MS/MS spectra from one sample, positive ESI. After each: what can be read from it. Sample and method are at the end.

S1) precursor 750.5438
- 135.1170 79 (C10H15+)
- 184.0733 747 (C5H15NO4P+)
- 279.2660 95
- 361.2740 542 (C23H37O3+)
- 362.2776 112
- 364.2629 176 (C25H34NO+)
- 387.2895 1000 (C25H39O3+)
- 388.2936 301
- 390.2798 111 (C27H36NO+)
- 605.5502 148 (C39H73O4+)
- 606.5547 541
- 607.5541 178
- 609.5255 173 (C41H69O3+)
- 610.5278 68
Ion formula C43H77NO7P+; adduct and structure open. Likely class: Glycerophospholipids. Estimated probability 1.00. Elutes at 9.6 min.

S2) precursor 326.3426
- 88.0757 89 (C4H10NO+)
- 284.2951 160 (C18H38NO+ (loss of C3H6))
- 324.3256 81
- 326.3403 1000 (precursor)
C21H44NO+; most likely C21H43NO as [M+H]+. No structure assigned. Estimated probability 0.94. Elutes at 9.7 min.

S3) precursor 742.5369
- 184.0735 1000 (C5H15NO4P+)
- 185.0748 54
- 265.2495 59
- 267.2669 35
- 306.2795 137 (C20H36NO+)
- 308.2955 95 (C20H38NO+)
- 339.2858 41
- 599.5013 66 (C39H67O4+)
- 600.5057 38
- 601.5190 936 (C39H69O4+)
- 602.5209 452
- 603.5262 97
- 605.5502 706 (C39H73O4+)
- 606.5529 168
Ion formula C41H77NO8P+; adduct and structure open. Estimated probability 0.98. Elutes at 9.7 min.

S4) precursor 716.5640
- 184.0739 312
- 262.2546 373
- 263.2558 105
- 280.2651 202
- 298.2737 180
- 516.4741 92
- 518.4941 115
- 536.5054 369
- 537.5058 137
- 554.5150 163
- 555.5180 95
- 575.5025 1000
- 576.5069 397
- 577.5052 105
No confident match or formula. Elutes at 9.9 min.

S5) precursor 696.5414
- 233.2258 31
- 250.2526 112 (C17H32N+)
- 262.2532 1000 (C18H32N+)
- 263.2558 178
- 272.2591 45 (C16H34NO2+)
- 280.2643 103
- 337.2741 109 (C21H37O3+)
- 504.4752 44 (C33H62NO2+)
- 516.4771 195 (C34H62NO2+)
- 517.4845 76
- 518.4924 82 (C34H64NO2+)
- 519.4980 36
- 534.4905 47
- 696.5429 81 (precursor)
C40H74NO8+; most likely C40H73NO8 as [M+H]+. No structure assigned. Estimated probability 0.99. Elutes at 9.9 min.

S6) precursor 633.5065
- 183.1748 36 (C12H23O+)
- 383.3154 104 (C23H43O4+)
- 384.3122 42
- 385.3214 46
- 405.3008 52
- 411.3455 218
- 412.3517 56
- 413.3580 42
- 433.3274 118 (C25H46NaO4+)
- 439.3791 72 (C27H51O4+)
- 467.4109 90
- 489.3944 40
- 633.5046 1000 (precursor)
C37H70NaO6+; most likely C37H70O6 as [M+Na]+. No structure assigned. Estimated probability 0.96. Elutes at 10.0 min.

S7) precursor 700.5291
- 109.1010 29
- 184.0729 430 (C5H15NO4P+)
- 262.2542 35
- 263.2428 39
- 266.2839 60 (C18H36N+)
- 279.2684 122 (C19H35O+)
- 306.2791 30
- 337.2738 1000 (C21H37O3+)
- 338.2773 252
- 339.2860 40
- 364.2610 141 (C18H39NO4P+)
- 365.2674 29
- 559.5082 78 (C37H67O3+)
- 560.5110 51
Ion formula C39H75NO7P+; adduct and structure open. Likely class: Glycerophospholipids. Estimated probability 1.00. Elutes at 10.0 min.

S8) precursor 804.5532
- 146.9809 178
- 184.0732 1000 (C5H15NO4P+)
- 185.0760 53
- 599.5025 53 (C39H67O4+)
- 621.4870 267
- 622.4883 106
- 625.5172 37
- 745.4784 210 (C43H70O8P+ (loss of C3H9N))
- 746.4814 96
- 747.4844 23
- 749.5098 44 (C43H74O8P+ (loss of C3H5N))
- 784.5825 39
- 802.5955 66
- 804.5525 273 (precursor)
[M+H]+ of PC 38:7, C46H78NO8P. Estimated probability 0.93. Elutes at 10.1 min.

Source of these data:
Source given for the study: food metagenome
MS platform: maXis
Run details: food category: food_source_plant; method: C18 reverse phase UHPLC, ESI positive, Bruker maXis impact HD; extract: ethanol-water (19:1); material: Licorice; setting: solid material, frozen
Data set: GFOP - Food - Beverage - Data set 1
Tags: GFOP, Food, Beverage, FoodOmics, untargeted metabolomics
